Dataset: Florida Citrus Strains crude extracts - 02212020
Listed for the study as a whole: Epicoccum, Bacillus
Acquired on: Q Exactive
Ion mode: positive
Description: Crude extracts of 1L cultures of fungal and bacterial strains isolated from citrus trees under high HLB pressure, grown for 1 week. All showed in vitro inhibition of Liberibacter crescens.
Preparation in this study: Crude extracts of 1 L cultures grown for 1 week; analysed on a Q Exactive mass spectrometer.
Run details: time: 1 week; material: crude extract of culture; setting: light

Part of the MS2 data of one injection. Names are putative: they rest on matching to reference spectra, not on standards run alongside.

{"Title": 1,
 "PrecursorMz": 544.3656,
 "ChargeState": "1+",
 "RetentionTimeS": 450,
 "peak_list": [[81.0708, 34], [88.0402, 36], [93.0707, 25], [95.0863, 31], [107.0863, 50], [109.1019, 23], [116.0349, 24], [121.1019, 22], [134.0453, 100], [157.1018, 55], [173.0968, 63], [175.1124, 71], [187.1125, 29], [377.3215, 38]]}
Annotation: Ion C32H50NO6+, likely [M+H]+ of C32H49NO6; structure open. Estimated probability 0.90.
Peak assignments: 81.0708 = C6H9+; 88.0402 = C3H6NO2+; 93.0707 = C7H9+; 95.0863 = C7H11+; 107.0863 = C8H11+; 109.1019 = C8H13+; 116.0349 = C4H6NO3+; 121.1019 = C9H13+; 134.0453 = C4H8NO4+; 157.1018 = C12H13+; 173.0968 = C12H13O+; 175.1124 = C12H15O+; 187.1125 = C13H15O+; 377.3215 = C28H41+

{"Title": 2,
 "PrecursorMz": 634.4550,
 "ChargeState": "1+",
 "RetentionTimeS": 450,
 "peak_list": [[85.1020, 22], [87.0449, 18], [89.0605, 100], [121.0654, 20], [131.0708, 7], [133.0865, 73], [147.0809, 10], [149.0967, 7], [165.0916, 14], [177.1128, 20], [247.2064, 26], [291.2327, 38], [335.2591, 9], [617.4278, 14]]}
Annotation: [M+NH4]+ of Nonoxynol-9 (C33H60O10); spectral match. CCCCCCCCCc1ccc(OCCOCCOCCOCCOCCOCCOCCOCCOCCO)cc1. (Benzenoids / Phenol ethers).
Peak assignments: 85.1020 = C6H13+ from *CCCCCC; 87.0449 = C4H7O2+; 89.0605 = C4H9O2+ from *CCOCCO; 121.0654 = C8H9O+; 131.0708 = C6H11O3+; 133.0865 = C6H13O3+ from *CCOCCOCCO; 147.0809 = C10H11O+; 149.0967 = C10H13O+; 165.0916 = C10H13O2+; 177.1128 = C8H17O4+ from *CCOCCOCCOCCO; 247.2064 = C17H27O+ from *CCOc1ccc(CCCCCCCCC)cc1; 291.2327 = C19H31O2+ from *CCOCCOc1ccc(CCCCCCCCC)cc1; 335.2591 = C21H35O3+ from *CCOCCOCCOc1ccc(CCCCCCCCC)cc1; 617.4278 = C33H61O10+

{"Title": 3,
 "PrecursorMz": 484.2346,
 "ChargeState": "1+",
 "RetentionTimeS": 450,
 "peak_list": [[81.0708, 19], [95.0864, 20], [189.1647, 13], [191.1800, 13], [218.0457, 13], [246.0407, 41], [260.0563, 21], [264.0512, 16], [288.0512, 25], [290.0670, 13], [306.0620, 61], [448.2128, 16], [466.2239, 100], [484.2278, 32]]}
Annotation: The ion is C27H34NO7+. Estimated probability 0.94.
Peak assignments: 81.0708 = C6H9+; 95.0864 = C7H11+; 189.1647 = C14H21+; 191.1800 = C14H23+; 218.0457 = C11H8NO4+; 246.0407 = C12H8NO5+; 260.0563 = C13H10NO5+; 264.0512 = C12H10NO6+; 288.0512 = C14H10NO6+; 290.0670 = C14H12NO6+; 306.0620 = C14H12NO7+; 448.2128 = C27H30NO5+; 466.2239 = C27H32NO6+

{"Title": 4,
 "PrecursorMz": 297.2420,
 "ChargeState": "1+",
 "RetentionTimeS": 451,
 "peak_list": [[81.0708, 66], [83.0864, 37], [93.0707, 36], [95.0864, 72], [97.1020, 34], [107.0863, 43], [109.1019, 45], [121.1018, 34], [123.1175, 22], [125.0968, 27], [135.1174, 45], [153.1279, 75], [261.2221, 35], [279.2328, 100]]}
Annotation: The ion is C18H33O3+. Estimated probability 1.00.
Peak assignments: 81.0708 = C6H9+; 83.0864 = C6H11+; 93.0707 = C7H9+; 95.0864 = C7H11+; 97.1020 = C7H13+; 107.0863 = C8H11+; 109.1019 = C8H13+; 121.1018 = C9H13+; 123.1175 = C9H15+; 125.0968 = C8H13O+; 135.1174 = C10H15+; 153.1279 = C10H17O+; 261.2221 = C18H29O+; 279.2328 = C18H31O2+

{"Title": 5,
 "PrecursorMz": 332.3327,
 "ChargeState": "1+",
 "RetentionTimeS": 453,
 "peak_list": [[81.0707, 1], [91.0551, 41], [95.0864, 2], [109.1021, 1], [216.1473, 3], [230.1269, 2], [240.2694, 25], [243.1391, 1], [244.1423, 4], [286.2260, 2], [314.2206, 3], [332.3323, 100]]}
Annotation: Benzyl-dimethyl-tetradecylammonium, CCCCCCCCCCCCCC[N+](C)(C)Cc1ccccc1 or a close isomer (C23H42N, [M]+). Class: Benzene and substituted derivatives. Estimated probability 0.91.
Possible structures for C23H42N [M]+ (probability): Benzyl-dimethyl-tetradecylammonium, CCCCCCCCCCCCCC[N+](C)(C)Cc1ccccc1, p=0.91; not listed, p=0.09
Peak assignments: 91.0551 = C7H7+; 95.0864 = C7H11+; 240.2694 = C16H34N+; 332.3323 = C23H42N+ precursor

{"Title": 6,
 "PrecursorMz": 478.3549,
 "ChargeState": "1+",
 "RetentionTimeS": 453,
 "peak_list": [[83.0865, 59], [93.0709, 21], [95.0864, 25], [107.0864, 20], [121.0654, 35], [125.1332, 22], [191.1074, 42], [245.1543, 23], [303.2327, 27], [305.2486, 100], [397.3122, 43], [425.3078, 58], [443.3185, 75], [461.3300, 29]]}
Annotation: The ion is C28H48NO5+. Estimated probability 1.00.
Peak assignments: 83.0865 = C6H11+; 93.0709 = C7H9+; 95.0864 = C7H11+; 107.0864 = C8H11+; 121.0654 = C8H9O+; 125.1332 = C9H17+; 191.1074 = C12H15O2+; 245.1543 = C16H21O2+; 303.2327 = C20H31O2+; 305.2486 = C20H33O2+; 397.3122 = C27H41O2+; 425.3078 = C28H41O3+; 443.3185 = C28H43O4+; 461.3300 = C28H45O5+

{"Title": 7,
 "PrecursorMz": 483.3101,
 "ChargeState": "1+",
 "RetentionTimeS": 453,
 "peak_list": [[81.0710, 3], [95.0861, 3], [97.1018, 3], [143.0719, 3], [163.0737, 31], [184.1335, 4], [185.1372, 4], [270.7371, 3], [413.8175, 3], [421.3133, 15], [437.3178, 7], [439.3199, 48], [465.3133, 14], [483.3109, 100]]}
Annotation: Ion C28H44NaO5+, likely [M+Na]+ of C28H44O5; structure open. Another ion of the same compound would help confirm this. Estimated probability 0.92.
Peak assignments: 81.0710 = C6H9+; 95.0861 = C7H11+; 97.1018 = C7H13+; 143.0719 = C7H11O3+; 163.0737 = C8H12NaO2+; 439.3199 = C27H44NaO3+; 483.3109 = C28H44NaO5+ precursor

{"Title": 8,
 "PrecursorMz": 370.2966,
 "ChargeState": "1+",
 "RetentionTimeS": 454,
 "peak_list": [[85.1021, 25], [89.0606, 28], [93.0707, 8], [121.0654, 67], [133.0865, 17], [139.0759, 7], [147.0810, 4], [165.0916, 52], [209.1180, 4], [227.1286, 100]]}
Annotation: Ion C21H40NO4+, likely [M+NH4]+ of C21H36O4; structure open. Class: Phenol ethers. Estimated probability 0.99.
Possible structures for C21H36O4 [M+NH4]+ (probability): CCCCCCC(C)(C)c1ccc(OCCOCCOCCO)cc1, p=0.29; not listed, p=0.71
Peak assignments: 85.1021 = C6H13+; 93.0707 = C7H9+; 121.0654 = C8H9O+; 139.0759 = C8H11O2+; 165.0916 = C10H13O2+; 227.1286 = C12H19O4+

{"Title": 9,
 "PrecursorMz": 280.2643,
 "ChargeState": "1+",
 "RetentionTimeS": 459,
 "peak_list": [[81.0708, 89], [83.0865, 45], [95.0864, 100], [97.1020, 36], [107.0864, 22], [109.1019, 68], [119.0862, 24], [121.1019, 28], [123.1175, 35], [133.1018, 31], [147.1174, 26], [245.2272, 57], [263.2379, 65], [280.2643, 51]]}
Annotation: The ion is C18H34NO+. Class: Fatty Acyls. Estimated probability 0.99.
Peak assignments: 81.0708 = C6H9+; 83.0865 = C6H11+; 95.0864 = C7H11+; 97.1020 = C7H13+; 107.0864 = C8H11+; 109.1019 = C8H13+; 119.0862 = C9H11+; 121.1019 = C9H13+; 123.1175 = C9H15+; 133.1018 = C10H13+; 147.1174 = C11H15+; 245.2272 = C18H29+; 263.2379 = C18H31O+; 280.2643 = C18H34NO+ precursor

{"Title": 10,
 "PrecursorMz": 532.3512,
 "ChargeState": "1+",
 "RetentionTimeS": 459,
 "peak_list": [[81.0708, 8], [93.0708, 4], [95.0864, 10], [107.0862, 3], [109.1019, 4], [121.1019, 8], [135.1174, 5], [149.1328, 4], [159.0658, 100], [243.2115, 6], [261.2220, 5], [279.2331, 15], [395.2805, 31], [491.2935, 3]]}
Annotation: Ion C27H50NO9+, likely [M+NH4]+ of C27H46O9; structure open. Estimated probability 0.97.
Peak assignments: 81.0708 = C6H9+; 95.0864 = C7H11+; 109.1019 = C8H13+; 121.1019 = C9H13+; 135.1174 = C10H15+; 159.0658 = C7H11O4+; 243.2115 = C18H27+; 261.2220 = C18H29O+; 279.2331 = C18H31O2+; 395.2805 = C23H39O5+

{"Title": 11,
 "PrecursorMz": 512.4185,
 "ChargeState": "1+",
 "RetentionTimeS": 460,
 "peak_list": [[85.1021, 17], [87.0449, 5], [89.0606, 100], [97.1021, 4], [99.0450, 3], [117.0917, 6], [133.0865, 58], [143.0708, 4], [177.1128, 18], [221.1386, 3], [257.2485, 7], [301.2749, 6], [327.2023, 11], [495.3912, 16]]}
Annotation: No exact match. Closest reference: Polidocanol, CCCCCCCCCCCCOCCOCCOCCOCCOCCOCCOCCOCCOCCO ([M+NH4]+ 600.4681), shifted by -88.0524 (-C4H8O2). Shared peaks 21, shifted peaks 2. So [M+NH4]+ of C26H54O8. The formula is firmer than the structure.
Peak assignments: 85.1021 = C6H13+; 87.0449 = C4H7O2+; 89.0606 = C4H9O2+; 97.1021 = C7H13+; 117.0917 = C6H13O2+; 133.0865 = C6H13O3+; 177.1128 = C8H17O4+; 221.1386 = C10H21O5+; 257.2485 = C16H33O2+; 327.2023 = C14H31O8+; 495.3912 = C26H55O8+

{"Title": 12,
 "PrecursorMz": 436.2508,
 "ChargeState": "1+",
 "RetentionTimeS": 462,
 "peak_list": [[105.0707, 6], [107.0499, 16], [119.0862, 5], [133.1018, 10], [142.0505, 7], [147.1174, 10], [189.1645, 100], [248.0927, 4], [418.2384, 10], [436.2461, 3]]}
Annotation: Ion formula probably C27H34NO4+. Estimated probability 0.87.
Peak assignments: 105.0707 = C8H9+; 107.0499 = C7H7O+; 119.0862 = C9H11+; 133.1018 = C10H13+; 142.0505 = C6H8NO3+; 147.1174 = C11H15+; 189.1645 = C14H21+; 248.0927 = C13H14NO4+; 418.2384 = C27H32NO3+; 436.2461 = C27H34NO4+ precursor

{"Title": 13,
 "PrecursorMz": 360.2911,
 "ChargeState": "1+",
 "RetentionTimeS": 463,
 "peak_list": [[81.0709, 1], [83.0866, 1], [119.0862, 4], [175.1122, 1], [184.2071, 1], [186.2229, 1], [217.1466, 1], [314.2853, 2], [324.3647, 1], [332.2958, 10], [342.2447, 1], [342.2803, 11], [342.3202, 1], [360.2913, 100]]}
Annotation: The ion is C23H38NO2+. Estimated probability 0.99.
Peak assignments: 81.0709 = C6H9+; 83.0866 = C6H11+; 119.0862 = C9H11+; 175.1122 = C12H15O+; 184.2071 = C12H26N+; 186.2229 = C12H28N+; 314.2853 = C22H36N+; 332.2958 = C22H38NO+; 342.2803 = C23H36NO+; 360.2913 = C23H38NO2+ precursor

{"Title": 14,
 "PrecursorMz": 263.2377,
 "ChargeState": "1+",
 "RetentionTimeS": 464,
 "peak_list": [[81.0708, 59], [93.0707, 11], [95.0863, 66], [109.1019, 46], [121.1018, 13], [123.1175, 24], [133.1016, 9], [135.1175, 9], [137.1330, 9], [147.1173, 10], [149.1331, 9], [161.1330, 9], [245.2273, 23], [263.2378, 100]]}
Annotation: The ion is C18H31O+. Class: Fatty Acyls. Estimated probability 0.99.
Peak assignments: 81.0708 = C6H9+; 93.0707 = C7H9+; 95.0863 = C7H11+; 109.1019 = C8H13+; 121.1018 = C9H13+; 123.1175 = C9H15+; 133.1016 = C10H13+; 135.1175 = C10H15+; 137.1330 = C10H17+; 147.1173 = C11H15+; 149.1331 = C11H17+; 161.1330 = C12H17+; 245.2273 = C18H29+; 263.2378 = C18H31O+ precursor

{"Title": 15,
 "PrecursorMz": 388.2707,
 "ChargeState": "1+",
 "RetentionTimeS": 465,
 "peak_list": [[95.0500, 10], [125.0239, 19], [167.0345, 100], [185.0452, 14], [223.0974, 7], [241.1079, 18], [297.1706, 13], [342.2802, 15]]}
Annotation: Ion C20H38NO6+, likely [M+NH4]+ of C20H34O6; structure open. Estimated probability 0.95.
Peak assignments: 95.0500 = C6H7O+; 125.0239 = C6H5O3+; 167.0345 = C8H7O4+; 185.0452 = C8H9O5+

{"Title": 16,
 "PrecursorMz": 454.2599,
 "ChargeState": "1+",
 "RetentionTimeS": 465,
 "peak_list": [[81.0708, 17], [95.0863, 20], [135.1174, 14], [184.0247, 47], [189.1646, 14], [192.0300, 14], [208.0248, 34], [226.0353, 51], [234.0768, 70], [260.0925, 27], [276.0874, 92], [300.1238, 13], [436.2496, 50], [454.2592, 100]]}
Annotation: The ion is C27H36NO5+. Another ion of the same compound would help confirm this. Estimated probability 0.93.
Peak assignments: 81.0708 = C6H9+; 95.0863 = C7H11+; 135.1174 = C10H15+; 184.0247 = C7H6NO5+; 189.1646 = C14H21+; 192.0300 = C9H6NO4+; 208.0248 = C9H6NO5+; 234.0768 = C12H12NO4+; 260.0925 = C14H14NO4+; 276.0874 = C14H14NO5+; 300.1238 = C17H18NO4+; 436.2496 = C27H34NO4+; 454.2592 = C27H36NO5+ precursor

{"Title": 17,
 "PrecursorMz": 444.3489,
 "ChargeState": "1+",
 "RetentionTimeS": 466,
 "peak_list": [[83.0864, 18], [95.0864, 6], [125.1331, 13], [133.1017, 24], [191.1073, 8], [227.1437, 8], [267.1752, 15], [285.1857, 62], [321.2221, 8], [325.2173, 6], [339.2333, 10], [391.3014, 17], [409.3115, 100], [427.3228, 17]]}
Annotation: The ion is C28H46NO3+. Estimated probability 0.99.
Peak assignments: 83.0864 = C6H11+; 95.0864 = C7H11+; 125.1331 = C9H17+; 133.1017 = C10H13+; 191.1073 = C12H15O2+; 227.1437 = C16H19O+; 285.1857 = C19H25O2+; 391.3014 = C28H39O+; 409.3115 = C28H41O2+; 427.3228 = C28H43O3+

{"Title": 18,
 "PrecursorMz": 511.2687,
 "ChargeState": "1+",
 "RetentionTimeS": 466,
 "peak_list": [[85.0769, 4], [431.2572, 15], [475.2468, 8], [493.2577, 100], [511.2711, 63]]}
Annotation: Ion C28H40NaO7+, likely [M+Na]+ of C28H40O7; structure open. Class: Steroids and steroid derivatives. Estimated probability 0.95.
Peak assignments: 431.2572 = C27H36NaO3+; 493.2577 = C28H38NaO6+; 511.2711 = C28H40NaO7+ precursor

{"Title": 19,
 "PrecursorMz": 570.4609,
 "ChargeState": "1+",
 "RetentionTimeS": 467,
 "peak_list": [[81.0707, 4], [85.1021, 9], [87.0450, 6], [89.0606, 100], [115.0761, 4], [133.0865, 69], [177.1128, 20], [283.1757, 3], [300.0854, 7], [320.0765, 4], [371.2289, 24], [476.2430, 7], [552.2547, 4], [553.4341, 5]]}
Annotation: Ion C29H64NO9+, likely [M+NH4]+ of C29H60O9; structure open. Estimated probability 0.92.
Possible structures for C29H60O9 [M+NH4]+ (probability): CCCCCCCCCCCC(C)OCCOCCOCCOCCOCCOCCOCCOCCO, p=0.26; CCCCCCCCCCCCCOCCOCCOCCOCCOCCOCCOCCOCCO, p=0.14; CCCCCCCCCCC(CC)OCCOCCOCCOCCOCCOCCOCCOCCO (in silico), p=0.04; CCCCCCC(CCCCCC)OCCOCCOCCOCCOCCOCCOCCOCCO (in silico), p=0.03; not listed, p=0.53
Peak assignments: 85.1021 = C6H13+; 87.0450 = C4H7O2+; 89.0606 = C4H9O2+; 115.0761 = C6H11O2+; 133.0865 = C6H13O3+; 177.1128 = C8H17O4+; 371.2289 = C16H35O9+; 553.4341 = C29H61O9+

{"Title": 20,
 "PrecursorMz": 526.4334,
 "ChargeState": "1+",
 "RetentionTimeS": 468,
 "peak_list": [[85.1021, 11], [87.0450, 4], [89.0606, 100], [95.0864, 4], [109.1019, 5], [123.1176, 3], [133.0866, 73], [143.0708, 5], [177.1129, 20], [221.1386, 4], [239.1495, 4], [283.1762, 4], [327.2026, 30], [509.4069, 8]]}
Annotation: Ion C27H60NO8+, likely [M+NH4]+ of C27H56O8; structure open. Class: Organooxygen compounds. Estimated probability 0.96.
Possible structures for C27H56O8 [M+NH4]+ (probability): CCCCCCCCCCCCCOCCOCCOCCOCCOCCOCCOCCO, p=0.19; CCCCCCCCCCCC(C)OCCOCCOCCOCCOCCOCCOCCO (in silico), p=0.10; not listed, p=0.71
Peak assignments: 85.1021 = C6H13+; 87.0450 = C4H7O2+; 95.0864 = C7H11+; 109.1019 = C8H13+; 143.0708 = C7H11O3+; 283.1762 = C12H27O7+; 327.2026 = C14H31O8+; 509.4069 = C27H57O8+

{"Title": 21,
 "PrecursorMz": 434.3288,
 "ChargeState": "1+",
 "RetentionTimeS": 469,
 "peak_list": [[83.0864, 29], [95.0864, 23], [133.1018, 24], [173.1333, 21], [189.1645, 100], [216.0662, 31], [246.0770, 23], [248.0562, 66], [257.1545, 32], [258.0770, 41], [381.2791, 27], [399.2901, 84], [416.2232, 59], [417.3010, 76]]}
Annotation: The ion is C26H44NO4+. Estimated probability 1.00.
Peak assignments: 83.0864 = C6H11+; 95.0864 = C7H11+; 133.1018 = C10H13+; 173.1333 = C13H17+; 189.1645 = C14H21+; 399.2901 = C26H39O3+; 417.3010 = C26H41O4+

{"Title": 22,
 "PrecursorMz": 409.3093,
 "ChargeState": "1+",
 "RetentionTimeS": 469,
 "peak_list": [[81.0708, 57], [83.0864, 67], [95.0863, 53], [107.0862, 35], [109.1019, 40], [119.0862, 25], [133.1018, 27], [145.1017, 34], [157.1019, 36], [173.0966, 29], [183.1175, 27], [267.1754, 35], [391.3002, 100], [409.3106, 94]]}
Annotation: The ion is C28H41O2+. Class: Steroids and steroid derivatives. Estimated probability 1.00.
Peak assignments: 81.0708 = C6H9+; 83.0864 = C6H11+; 95.0863 = C7H11+; 107.0862 = C8H11+; 109.1019 = C8H13+; 119.0862 = C9H11+; 133.1018 = C10H13+; 145.1017 = C11H13+; 157.1019 = C12H13+; 173.0966 = C12H13O+; 183.1175 = C14H15+; 267.1754 = C19H23O+; 391.3002 = C28H39O+; 409.3106 = C28H41O2+ precursor

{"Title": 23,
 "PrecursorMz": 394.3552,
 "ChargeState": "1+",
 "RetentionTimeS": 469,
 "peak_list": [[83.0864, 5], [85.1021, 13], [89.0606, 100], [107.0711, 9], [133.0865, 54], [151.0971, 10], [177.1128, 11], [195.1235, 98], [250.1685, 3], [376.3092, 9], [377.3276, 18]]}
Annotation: Ion C21H48NO5+, likely [M+NH4]+ of C21H44O5; structure open. Class: Organooxygen compounds. Estimated probability 0.95.
Possible structures for C21H44O5 [M+NH4]+ (probability): 2-[2-[2-(2-tridecoxyethoxy)ethoxy]ethoxy]ethanol, CCCCCCCCCCCCCOCCOCCOCCOCCO, p=0.13; 2-[2-[2-(2-tridecan-7-yloxyethoxy)ethoxy]ethoxy]ethanol, CCCCCCC(CCCCCC)OCCOCCOCCOCCO, p=0.06; CCCCCCCCCCCC(C)OCCOCCOCCOCCO (in silico), p=0.04; not listed, p=0.77
Peak assignments: 83.0864 = C6H11+; 85.1021 = C6H13+; 107.0711 = C4H11O3+; 151.0971 = C6H15O4+; 195.1235 = C8H19O5+; 377.3276 = C21H45O5+

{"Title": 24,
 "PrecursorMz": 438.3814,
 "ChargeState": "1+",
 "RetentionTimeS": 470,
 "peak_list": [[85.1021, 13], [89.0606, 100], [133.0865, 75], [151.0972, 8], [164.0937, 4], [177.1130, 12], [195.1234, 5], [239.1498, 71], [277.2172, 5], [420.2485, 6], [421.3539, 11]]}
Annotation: Ion C23H52NO6+, likely [M+NH4]+ of C23H48O6; structure open. Class: Organooxygen compounds. Estimated probability 0.97.
Possible structures for C23H48O6 [M+NH4]+ (probability): 2-[2-[2-[2-(2-tridecoxyethoxy)ethoxy]ethoxy]ethoxy]ethanol, CCCCCCCCCCCCCOCCOCCOCCOCCOCCO, p=0.30; not listed, p=0.70
Peak assignments: 85.1021 = C6H13+; 151.0972 = C6H15O4+; 195.1234 = C8H19O5+; 239.1498 = C10H23O6+; 421.3539 = C23H49O6+

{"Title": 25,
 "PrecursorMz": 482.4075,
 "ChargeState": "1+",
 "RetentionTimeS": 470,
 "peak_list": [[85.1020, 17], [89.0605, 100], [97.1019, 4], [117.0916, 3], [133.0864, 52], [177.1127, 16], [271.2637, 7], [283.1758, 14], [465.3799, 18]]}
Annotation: Ion C25H56NO7+, likely [M+NH4]+ of C25H52O7; structure open. Estimated probability 0.99.
Possible structures for C25H52O7 [M+NH4]+ (probability): CCCCCCCCCCCCCOCCOCCOCCOCCOCCOCCO, p=0.30; CC(C)CCCCCCCCCCOCCOCCOCCOCCOCCOCCO, p=0.09; not listed, p=0.61
Peak assignments: 85.1020 = C6H13+; 97.1019 = C7H13+; 283.1758 = C12H27O7+; 465.3799 = C25H53O7+

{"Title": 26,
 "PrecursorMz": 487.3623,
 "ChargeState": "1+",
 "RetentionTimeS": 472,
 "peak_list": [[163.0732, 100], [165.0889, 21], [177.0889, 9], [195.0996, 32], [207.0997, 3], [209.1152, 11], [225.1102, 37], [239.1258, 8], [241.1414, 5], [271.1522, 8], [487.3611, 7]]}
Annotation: Ion C25H52NaO7+, likely [M+Na]+ of C25H52O7; structure open. Class: Organooxygen compounds. Another ion of the same compound would help confirm this. Estimated probability 0.93.
Peak assignments: 241.1414 = C11H22NaO4+; 271.1522 = C12H24NaO5+; 487.3611 = C25H52NaO7+ precursor

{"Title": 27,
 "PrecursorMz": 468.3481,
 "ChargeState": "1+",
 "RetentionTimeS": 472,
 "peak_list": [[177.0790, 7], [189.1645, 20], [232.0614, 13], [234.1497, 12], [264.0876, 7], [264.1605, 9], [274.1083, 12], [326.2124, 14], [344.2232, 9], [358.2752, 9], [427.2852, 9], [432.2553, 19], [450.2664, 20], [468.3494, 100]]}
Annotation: The ion is C30H46NO3+. Another ion of the same compound would help confirm this. Estimated probability 0.92.
Peak assignments: 177.0790 = C10H11NO2+•; 189.1645 = C14H21+; 234.1497 = C14H20NO2+; 264.1605 = C15H22NO3+; 326.2124 = C21H28NO2+; 344.2232 = C21H30NO3+; 358.2752 = C23H36NO2+; 468.3494 = C30H46NO3+ precursor

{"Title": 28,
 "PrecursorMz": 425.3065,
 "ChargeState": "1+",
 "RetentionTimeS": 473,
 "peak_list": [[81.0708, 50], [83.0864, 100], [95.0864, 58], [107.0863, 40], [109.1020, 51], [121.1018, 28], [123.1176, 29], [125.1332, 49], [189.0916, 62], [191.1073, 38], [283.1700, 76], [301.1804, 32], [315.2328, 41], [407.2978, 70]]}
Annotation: The ion is C28H41O3+. Estimated probability 0.99.
Peak assignments: 81.0708 = C6H9+; 83.0864 = C6H11+; 95.0864 = C7H11+; 107.0863 = C8H11+; 109.1020 = C8H13+; 121.1018 = C9H13+; 123.1176 = C9H15+; 125.1332 = C9H17+; 189.0916 = C12H13O2+; 191.1073 = C12H15O2+; 283.1700 = C19H23O2+; 301.1804 = C19H25O3+; 315.2328 = C21H31O2+; 407.2978 = C28H39O2+

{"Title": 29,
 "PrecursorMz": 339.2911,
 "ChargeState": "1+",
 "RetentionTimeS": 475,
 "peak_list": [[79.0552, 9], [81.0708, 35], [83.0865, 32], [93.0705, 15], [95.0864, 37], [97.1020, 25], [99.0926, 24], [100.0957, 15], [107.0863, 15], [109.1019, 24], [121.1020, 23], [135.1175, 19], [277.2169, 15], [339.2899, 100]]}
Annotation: The ion is C21H39O3+. Class: Glycerolipids. Estimated probability 1.00.
Peak assignments: 79.0552 = C6H7+; 81.0708 = C6H9+; 83.0865 = C6H11+; 93.0705 = C7H9+; 95.0864 = C7H11+; 97.1020 = C7H13+; 107.0863 = C8H11+; 109.1019 = C8H13+; 121.1020 = C9H13+; 135.1175 = C10H15+; 277.2169 = C18H29O2+; 339.2899 = C21H39O3+ precursor

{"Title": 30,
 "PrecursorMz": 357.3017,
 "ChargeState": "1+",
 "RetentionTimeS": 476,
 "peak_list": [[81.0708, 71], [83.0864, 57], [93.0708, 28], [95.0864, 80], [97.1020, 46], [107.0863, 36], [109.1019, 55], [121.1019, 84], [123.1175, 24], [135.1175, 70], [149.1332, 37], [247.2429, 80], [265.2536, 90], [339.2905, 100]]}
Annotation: MG 18:1, C21H40O4, [M+H]+ (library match).
Peak assignments: 81.0708 = C6H9+; 83.0864 = C6H11+; 93.0708 = C7H9+; 95.0864 = C7H11+; 97.1020 = C7H13+; 107.0863 = C8H11+; 109.1019 = C8H13+; 121.1019 = C9H13+; 123.1175 = C9H15+; 135.1175 = C10H15+; 149.1332 = C11H17+; 247.2429 = C18H31+; 265.2536 = C18H33O+; 339.2905 = C21H39O3+

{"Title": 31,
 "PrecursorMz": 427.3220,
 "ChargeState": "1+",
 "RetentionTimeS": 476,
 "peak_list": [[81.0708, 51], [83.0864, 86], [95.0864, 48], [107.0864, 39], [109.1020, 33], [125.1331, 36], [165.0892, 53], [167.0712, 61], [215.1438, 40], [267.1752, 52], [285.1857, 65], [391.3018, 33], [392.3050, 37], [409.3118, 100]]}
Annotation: The ion is C28H43O3+. Estimated probability 1.00.
Peak assignments: 81.0708 = C6H9+; 83.0864 = C6H11+; 95.0864 = C7H11+; 107.0864 = C8H11+; 109.1020 = C8H13+; 125.1331 = C9H17+; 167.0712 = C9H11O3+; 215.1438 = C15H19O+; 267.1752 = C19H23O+; 285.1857 = C19H25O2+; 391.3018 = C28H39O+; 409.3118 = C28H41O2+

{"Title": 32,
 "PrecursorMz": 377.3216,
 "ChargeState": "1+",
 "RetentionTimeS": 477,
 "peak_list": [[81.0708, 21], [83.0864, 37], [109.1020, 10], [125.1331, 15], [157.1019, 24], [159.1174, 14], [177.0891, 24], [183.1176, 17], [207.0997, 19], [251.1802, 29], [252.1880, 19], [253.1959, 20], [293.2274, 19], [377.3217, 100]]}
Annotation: The ion is C28H41+. Class: Steroids and steroid derivatives. Estimated probability 0.94.
Possible structures (probability): CC(C)C(C)C=CC(C)C1CCC2C3=CC=C4C=CCCC4(C)C3=CCC21C as [M+H]+, p=0.10; 1alpha-hydroxyvitamin D2, C=C1C(=CC=C2CCCC3(C)C2CCC3C(C)C=CC(C)C(C)C)CC(O)CC1O as [M+H-2H2O]+, p=0.03; not listed, p=0.87
Peak assignments: 81.0708 = C6H9+; 83.0864 = C6H11+; 109.1020 = C8H13+; 125.1331 = C9H17+; 157.1019 = C12H13+; 159.1174 = C12H15+; 183.1176 = C14H15+; 251.1802 = C19H23+; 252.1880 = C19H24+•; 253.1959 = C19H25+; 293.2274 = C22H29+; 377.3217 = C28H41+ precursor

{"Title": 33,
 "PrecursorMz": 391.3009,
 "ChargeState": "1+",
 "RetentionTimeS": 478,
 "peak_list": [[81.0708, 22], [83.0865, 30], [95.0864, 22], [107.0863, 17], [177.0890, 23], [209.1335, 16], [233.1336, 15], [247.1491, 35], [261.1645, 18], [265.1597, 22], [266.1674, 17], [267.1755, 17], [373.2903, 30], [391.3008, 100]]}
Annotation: Ion formula probably C28H39O+. Another ion of the same compound would help confirm this. Estimated probability 0.66. May be an in-source fragment of 31.
Peak assignments: 81.0708 = C6H9+; 83.0865 = C6H11+; 95.0864 = C7H11+; 107.0863 = C8H11+; 209.1335 = C16H17+; 233.1336 = C18H17+; 247.1491 = C19H19+; 261.1645 = C20H21+; 265.1597 = C19H21O+; 266.1674 = C19H22O+•; 267.1755 = C19H23O+; 373.2903 = C28H37+; 391.3008 = C28H39O+ precursor
